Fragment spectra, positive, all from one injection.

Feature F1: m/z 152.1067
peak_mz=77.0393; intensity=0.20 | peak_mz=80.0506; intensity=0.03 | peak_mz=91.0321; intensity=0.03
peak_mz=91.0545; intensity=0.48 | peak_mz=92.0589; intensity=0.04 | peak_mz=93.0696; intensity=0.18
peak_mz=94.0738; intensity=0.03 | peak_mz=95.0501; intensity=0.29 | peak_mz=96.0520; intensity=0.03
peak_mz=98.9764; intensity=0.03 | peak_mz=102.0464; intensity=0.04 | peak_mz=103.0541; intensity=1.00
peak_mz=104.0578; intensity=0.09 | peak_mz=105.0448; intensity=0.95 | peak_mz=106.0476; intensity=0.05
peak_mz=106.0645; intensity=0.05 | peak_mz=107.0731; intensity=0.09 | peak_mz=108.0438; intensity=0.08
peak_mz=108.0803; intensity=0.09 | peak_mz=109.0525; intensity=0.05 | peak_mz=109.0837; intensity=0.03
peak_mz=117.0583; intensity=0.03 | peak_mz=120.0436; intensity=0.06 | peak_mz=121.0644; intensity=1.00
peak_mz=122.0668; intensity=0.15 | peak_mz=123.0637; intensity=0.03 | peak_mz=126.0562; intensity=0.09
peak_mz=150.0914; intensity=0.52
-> The ion is C9H14NO+. Estimated probability 1.00. Retention 26 s.
Peaks: 121.0644: C8H9O+; 108.0803: C7H10N+; 108.0438: C6H6NO+; 106.0645: C7H8N+; 103.0541: C8H7+; 95.0501: C6H7O+; 93.0696: C7H9+; 91.0545: C7H7+; 77.0393: C6H5+

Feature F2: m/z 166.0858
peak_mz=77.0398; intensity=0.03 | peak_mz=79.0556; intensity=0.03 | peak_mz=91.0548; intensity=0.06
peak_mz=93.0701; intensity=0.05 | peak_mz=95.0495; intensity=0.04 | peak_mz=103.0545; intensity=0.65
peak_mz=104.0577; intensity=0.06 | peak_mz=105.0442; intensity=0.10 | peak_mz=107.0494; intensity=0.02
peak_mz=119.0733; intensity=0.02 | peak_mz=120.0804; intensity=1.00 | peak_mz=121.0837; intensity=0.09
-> Phenylalanine, C9H11NO2, [M+H]+, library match (level 2). SMILES NC(Cc1ccccc1)C(=O)O. Class: Carboxylic acids and derivatives. Retention 31 s.
Peaks: 120.0804: C8H10N+ phenylalanine immonium; 103.0545: C8H7+; 95.0495: C6H7O+; 93.0701: C7H9+ from *Cc1ccccc1; 91.0548: C7H7+ benzyl/tropylium; 79.0556: C6H7+ from *c1ccccc1

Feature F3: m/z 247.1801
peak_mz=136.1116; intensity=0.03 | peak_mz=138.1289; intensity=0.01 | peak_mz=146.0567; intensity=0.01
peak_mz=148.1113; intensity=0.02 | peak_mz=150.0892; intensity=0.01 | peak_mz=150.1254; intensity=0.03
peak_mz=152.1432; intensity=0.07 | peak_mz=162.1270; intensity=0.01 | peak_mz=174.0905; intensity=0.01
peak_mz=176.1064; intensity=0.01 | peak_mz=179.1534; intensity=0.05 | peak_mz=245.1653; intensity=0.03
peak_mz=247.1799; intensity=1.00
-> Ion C15H23N2O+, likely [M+H]+ of C15H22N2O; structure open. Estimated probability 0.96. Retention 34 s.
Chance of each structure for C15H22N2O [M+H]+: 0.29 Sophocarpine, O=C1C=CCC2C3CCCN4CCCC(CN12)C34; 0.71 other
Peaks: 247.1799: C15H23N2O+ (precursor); 179.1534: C11H19N2+; 176.1064: C11H14NO+; 174.0905: C11H12NO+; 162.1270: C11H16N+; 152.1432: C10H18N+; 148.1113: C10H14N+; 138.1289: C9H16N+; 136.1116: C9H14N+

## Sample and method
Source given for the study: food metagenome
Instrument: maXis
Preparation in this study: Standard ethanol extraction of food; C18 reversed-phase UHPLC, Bruker maXis Impact, positive polarity LC-MS/MS.
Method: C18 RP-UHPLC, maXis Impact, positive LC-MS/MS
Extract: ethanol
Material: Almonds_NFS
Data set: GFOP - Food - Plate13 complex
